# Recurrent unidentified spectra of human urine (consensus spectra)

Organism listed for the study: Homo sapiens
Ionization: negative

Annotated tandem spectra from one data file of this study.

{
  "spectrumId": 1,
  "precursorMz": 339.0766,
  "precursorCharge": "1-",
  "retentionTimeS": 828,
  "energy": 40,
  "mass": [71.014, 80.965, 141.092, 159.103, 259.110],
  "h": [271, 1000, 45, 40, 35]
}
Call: Likely formula C12H20O9S ([M-H]-, ion C12H19O9S-). Class: Fatty Acyls. Confidence 0.98.
Peak formulas, by exact mass: 71.014 = C3H3O2-; 80.965 = HO3S-; 141.092 = C8H13O2-

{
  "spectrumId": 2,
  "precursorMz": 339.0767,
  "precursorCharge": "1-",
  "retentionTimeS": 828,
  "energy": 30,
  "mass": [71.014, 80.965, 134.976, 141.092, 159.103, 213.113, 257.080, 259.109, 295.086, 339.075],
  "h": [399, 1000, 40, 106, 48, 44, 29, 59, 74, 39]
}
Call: Likely formula C12H20O9S ([M-H]-, ion C12H19O9S-). Class: Fatty Acyls. Confidence 1.00.
Peak formulas, by exact mass: 71.014 = C3H3O2-; 80.965 = HO3S-; 141.092 = C8H13O2-; 159.103 = C8H15O3-; 213.113 = C11H17O4-; 295.086 = C11H19O7S-; 339.075 = precursor

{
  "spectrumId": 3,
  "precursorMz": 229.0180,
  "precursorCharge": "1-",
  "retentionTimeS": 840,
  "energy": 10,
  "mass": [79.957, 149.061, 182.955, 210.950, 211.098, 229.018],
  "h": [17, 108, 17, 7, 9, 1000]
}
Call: Likely formula C9H10O5S ([M-H]-, ion C9H9O5S-). Confidence 0.93.
Peak formulas, by exact mass: 149.061 = C9H9O2-; 229.018 = precursor
Possible structures for C9H10O5S [M-H]- (probability): (2-methyl-2,3-dihydro-1-benzofuran-7-yl) hydrogen sulfate, CC1Cc2cccc(OS(=O)(=O)O)c2O1: 0.18; 7-hydroxy-3-methyl-2,3-dihydro-1-benzofuran-4-sulfonic acid, CC1COc2c(O)ccc(S(=O)(=O)O)c21: 0.07; [4-(3-hydroxyprop-1-en-1-yl)phenyl]oxidanesulfonic acid, O=S(=O)(O)Oc1ccc(C=CCO)cc1: 0.03; other: 0.72

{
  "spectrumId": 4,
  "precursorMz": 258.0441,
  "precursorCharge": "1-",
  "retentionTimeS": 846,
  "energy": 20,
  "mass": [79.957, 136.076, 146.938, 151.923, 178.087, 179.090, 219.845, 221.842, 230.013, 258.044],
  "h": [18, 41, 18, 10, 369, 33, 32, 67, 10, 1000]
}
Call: Likely formula C10H13NO5S ([M-H]-, ion C10H12NO5S-). Confidence 0.94.
Peak formulas, by exact mass: 136.076 = C8H10NO-; 178.087 = C10H12NO2-; 258.044 = precursor
Possible structures for C10H13NO5S [M-H]- (probability): [4-(2-acetamidoethyl)phenyl] hydrogen sulfate, CC(=O)NCCc1ccc(OS(=O)(=O)O)cc1: 0.14; other: 0.86

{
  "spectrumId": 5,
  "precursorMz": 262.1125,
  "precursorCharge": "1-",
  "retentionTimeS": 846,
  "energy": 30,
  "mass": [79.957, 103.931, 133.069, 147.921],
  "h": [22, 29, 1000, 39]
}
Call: Likely formula C11H21NO4S ([M-H]-, ion C11H20NO4S-). Class: Carboxylic acids and derivatives. Confidence 0.99.
Peak formulas, by exact mass: 133.069 = C6H13OS-

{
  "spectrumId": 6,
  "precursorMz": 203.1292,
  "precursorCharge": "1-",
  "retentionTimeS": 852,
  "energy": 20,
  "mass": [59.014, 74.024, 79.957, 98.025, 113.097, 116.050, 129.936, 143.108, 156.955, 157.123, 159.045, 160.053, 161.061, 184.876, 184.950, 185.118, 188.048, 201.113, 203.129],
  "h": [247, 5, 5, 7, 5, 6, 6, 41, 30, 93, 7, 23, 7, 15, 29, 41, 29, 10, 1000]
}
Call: The ion is C10H19O4-. Confidence 0.99.
Peak formulas, by exact mass: 59.014 = C2H3O2-; 143.108 = C8H15O2-; 157.123 = C9H17O2-; 185.118 = C10H17O3-; 203.129 = precursor

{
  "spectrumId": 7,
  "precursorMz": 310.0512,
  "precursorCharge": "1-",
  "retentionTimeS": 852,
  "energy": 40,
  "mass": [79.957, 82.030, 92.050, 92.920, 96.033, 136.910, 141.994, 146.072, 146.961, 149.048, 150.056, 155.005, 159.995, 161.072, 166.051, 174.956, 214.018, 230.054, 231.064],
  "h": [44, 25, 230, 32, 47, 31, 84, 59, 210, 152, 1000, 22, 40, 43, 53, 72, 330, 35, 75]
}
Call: Likely formula C12H13N3O5S ([M-H]-, ion C12H12N3O5S-). Class: Benzene and substituted derivatives. Confidence 0.98.
Peak formulas, by exact mass: 92.050 = C6H6N-; 146.072 = C8H8N3-; 149.048 = C8H7NO2-•; 150.056 = C8H8NO2-; 161.072 = C9H9N2O-; 166.051 = C8H8NO3-; 214.018 = C8H8NO4S-
Possible structures for C12H13N3O5S [M-H]- (probability): Cc1cc(NS(=O)(=O)c2ccc(NC(=O)CO)cc2)no1 (in silico): 0.18; other: 0.82

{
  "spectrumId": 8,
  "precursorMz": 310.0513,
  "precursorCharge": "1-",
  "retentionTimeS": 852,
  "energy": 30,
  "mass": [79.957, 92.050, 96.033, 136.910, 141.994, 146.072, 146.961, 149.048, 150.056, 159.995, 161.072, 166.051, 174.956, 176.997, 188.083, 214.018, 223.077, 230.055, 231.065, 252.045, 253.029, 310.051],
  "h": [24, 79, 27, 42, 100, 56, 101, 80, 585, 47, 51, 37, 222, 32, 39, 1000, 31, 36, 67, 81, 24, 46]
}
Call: Likely formula C12H13N3O5S ([M-H]-, ion C12H12N3O5S-). Class: Benzene and substituted derivatives. Confidence 0.99.
Peak formulas, by exact mass: 92.050 = C6H6N-; 146.072 = C8H8N3-; 150.056 = C8H8NO2-; 161.072 = C9H9N2O-; 214.018 = C8H8NO4S-; 252.045 = C10H10N3O3S-; 310.051 = precursor
Possible structures for C12H13N3O5S [M-H]- (probability): Cc1cc(NS(=O)(=O)c2ccc(NC(=O)CO)cc2)no1 (in silico): 0.17; other: 0.83

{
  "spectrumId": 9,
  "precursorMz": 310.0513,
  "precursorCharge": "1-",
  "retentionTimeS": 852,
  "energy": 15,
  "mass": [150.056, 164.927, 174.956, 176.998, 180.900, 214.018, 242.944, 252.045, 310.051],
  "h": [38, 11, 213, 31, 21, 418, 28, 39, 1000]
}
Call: Likely formula C12H13N3O5S ([M-H]-, ion C12H12N3O5S-). Class: Benzene and substituted derivatives. Confidence 0.98.
Peak formulas, by exact mass: 150.056 = C8H8NO2-; 176.998 = C4H5N2O4S-; 214.018 = C8H8NO4S-; 252.045 = C10H10N3O3S-; 310.051 = precursor
Possible structures for C12H13N3O5S [M-H]- (probability): Cc1cc(NS(=O)(=O)c2ccc(NC(=O)CO)cc2)no1 (in silico): 0.17; other: 0.83

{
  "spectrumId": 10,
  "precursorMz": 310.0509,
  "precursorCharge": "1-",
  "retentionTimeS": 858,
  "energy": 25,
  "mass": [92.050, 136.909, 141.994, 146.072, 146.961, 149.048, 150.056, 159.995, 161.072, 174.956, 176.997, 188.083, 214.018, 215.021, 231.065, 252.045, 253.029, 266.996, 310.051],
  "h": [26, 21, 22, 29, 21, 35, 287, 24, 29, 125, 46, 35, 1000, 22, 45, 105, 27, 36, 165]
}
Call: Likely formula C12H13N3O5S ([M-H]-, ion C12H12N3O5S-). Class: Benzene and substituted derivatives. Confidence 1.00.
Peak formulas, by exact mass: 150.056 = C8H8NO2-; 176.997 = C4H5N2O4S-; 214.018 = C8H8NO4S-; 252.045 = C10H10N3O3S-; 310.051 = precursor
Possible structures for C12H13N3O5S [M-H]- (probability): Cc1cc(NS(=O)(=O)c2ccc(NC(=O)CO)cc2)no1 (in silico): 0.17; other: 0.83

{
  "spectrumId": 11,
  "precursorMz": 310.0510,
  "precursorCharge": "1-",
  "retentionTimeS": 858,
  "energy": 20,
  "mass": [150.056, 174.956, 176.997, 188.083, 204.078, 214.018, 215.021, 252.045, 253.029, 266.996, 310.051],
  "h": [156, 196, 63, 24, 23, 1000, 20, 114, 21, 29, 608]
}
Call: Likely formula C12H13N3O5S ([M-H]-, ion C12H12N3O5S-). Class: Benzene and substituted derivatives. Confidence 1.00.
Peak formulas, by exact mass: 150.056 = C8H8NO2-; 176.997 = C4H5N2O4S-; 214.018 = C8H8NO4S-; 252.045 = C10H10N3O3S-; 310.051 = precursor
Possible structures for C12H13N3O5S [M-H]- (probability): Cc1cc(NS(=O)(=O)c2ccc(NC(=O)CO)cc2)no1 (in silico): 0.17; other: 0.83

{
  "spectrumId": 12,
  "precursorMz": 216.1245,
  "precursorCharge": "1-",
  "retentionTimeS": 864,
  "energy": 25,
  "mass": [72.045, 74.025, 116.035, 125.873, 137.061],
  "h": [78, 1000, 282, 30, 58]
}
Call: The ion is C10H18NO4-. Class: Carboxylic acids and derivatives. Confidence 1.00.
Peak formulas, by exact mass: 72.045 = C3H6NO-; 74.025 = C2H4NO2-; 116.035 = C4H6NO3-; 137.061 = C8H9O2-
